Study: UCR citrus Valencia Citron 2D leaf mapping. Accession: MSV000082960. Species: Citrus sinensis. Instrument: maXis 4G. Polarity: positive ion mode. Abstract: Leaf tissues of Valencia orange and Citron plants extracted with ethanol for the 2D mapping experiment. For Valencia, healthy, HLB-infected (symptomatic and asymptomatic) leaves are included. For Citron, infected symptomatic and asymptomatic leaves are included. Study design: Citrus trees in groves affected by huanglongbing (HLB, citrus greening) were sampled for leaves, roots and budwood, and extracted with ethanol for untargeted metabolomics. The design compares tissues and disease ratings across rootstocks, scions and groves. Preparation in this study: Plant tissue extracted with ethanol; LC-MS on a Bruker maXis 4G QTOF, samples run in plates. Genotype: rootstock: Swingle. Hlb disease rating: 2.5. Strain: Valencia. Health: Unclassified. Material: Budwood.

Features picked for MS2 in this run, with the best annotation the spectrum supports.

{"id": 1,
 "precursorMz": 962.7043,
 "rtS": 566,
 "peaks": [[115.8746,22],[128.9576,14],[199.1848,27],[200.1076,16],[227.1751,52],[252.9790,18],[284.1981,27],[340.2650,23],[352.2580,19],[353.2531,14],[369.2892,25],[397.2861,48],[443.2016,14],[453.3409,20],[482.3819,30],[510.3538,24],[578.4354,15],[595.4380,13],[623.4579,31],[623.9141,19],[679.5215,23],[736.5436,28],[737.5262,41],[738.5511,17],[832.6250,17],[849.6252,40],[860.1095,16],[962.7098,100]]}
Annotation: Unassigned.

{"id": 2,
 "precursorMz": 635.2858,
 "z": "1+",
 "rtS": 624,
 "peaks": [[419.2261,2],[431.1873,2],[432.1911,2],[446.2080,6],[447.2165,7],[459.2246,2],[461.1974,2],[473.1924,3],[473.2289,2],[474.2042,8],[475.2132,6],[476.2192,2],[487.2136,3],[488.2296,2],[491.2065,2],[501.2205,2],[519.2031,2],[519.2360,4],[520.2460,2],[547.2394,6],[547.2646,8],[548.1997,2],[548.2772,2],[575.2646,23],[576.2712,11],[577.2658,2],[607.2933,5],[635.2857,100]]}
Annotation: C37H39N4O6+; most likely C37H38N4O6 as [M+H]+. No structure assigned. Likely class: Tetrapyrroles and derivatives.
Assigned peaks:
- 635.2857 C37H39N4O6+ precursor
- 607.2933 C36H39N4O5+ (CO lost)
- 577.2658 C36H37N2O5+ (CH2N2O lost)
- 575.2646 C35H35N4O4+ (C2H4O2 lost)
- 491.2065 C30H27N4O3+
- 473.2289 C30H33O5+
- 432.1911 C25H26N3O4+

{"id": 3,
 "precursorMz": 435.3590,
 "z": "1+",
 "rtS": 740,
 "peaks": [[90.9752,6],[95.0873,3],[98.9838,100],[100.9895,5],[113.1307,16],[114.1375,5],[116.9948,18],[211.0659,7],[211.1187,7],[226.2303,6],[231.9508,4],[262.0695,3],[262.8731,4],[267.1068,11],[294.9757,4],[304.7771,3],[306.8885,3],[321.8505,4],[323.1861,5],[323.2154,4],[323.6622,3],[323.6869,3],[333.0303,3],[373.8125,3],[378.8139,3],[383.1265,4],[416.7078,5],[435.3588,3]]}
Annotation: The ion is C24H52O4P+. Likely class: Organic phosphoric acids and derivatives.
Candidates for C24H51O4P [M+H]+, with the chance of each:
- Tris(2-ethylhexyl)phosphate, CCCCC(CC)COP(=O)(OCC(CC)CCCC)OCC(CC)CCCC, p=0.28
- none of these, p=0.72
Assigned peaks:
- 435.3588 C24H52O4P+ precursor
- 98.9838 H4O4P+

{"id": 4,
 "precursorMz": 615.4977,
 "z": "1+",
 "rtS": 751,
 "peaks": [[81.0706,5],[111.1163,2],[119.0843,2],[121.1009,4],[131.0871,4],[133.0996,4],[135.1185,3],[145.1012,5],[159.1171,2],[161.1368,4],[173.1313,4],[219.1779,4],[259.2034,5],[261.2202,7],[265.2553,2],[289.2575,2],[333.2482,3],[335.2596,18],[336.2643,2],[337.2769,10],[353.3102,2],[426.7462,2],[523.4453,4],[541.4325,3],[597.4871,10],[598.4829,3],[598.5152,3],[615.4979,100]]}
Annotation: Ion formula probably C39H67O5+.
Assigned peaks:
- 615.4979 C39H67O5+ precursor
- 597.4871 C39H65O4+ (H2O lost)
- 337.2769 C21H37O3+
- 335.2596 C21H35O3+
- 261.2202 C18H29O+
- 259.2034 C18H27O+
- 173.1313 C13H17+
- 159.1171 C12H15+
- 145.1012 C11H13+
- 121.1009 C9H13+
- 119.0843 C9H11+
- 111.1163 C8H15+
- 81.0706 C6H9+

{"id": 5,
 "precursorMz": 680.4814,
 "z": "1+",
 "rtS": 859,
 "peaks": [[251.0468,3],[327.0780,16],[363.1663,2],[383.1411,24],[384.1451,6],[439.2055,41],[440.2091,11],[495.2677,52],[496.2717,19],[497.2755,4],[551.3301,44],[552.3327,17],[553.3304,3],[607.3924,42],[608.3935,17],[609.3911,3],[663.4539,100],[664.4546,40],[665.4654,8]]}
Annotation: The ion is C42H67NO4P+. Likely class: Organic phosphoric acids and derivatives.
Assigned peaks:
- 663.4539 C42H64O4P+ (NH3 lost)
- 607.3924 C38H56O4P+ (C4H11N lost)
- 551.3301 C34H48O4P+
- 495.2677 C30H40O4P+
- 439.2055 C26H32O4P+
- 383.1411 C22H24O4P+
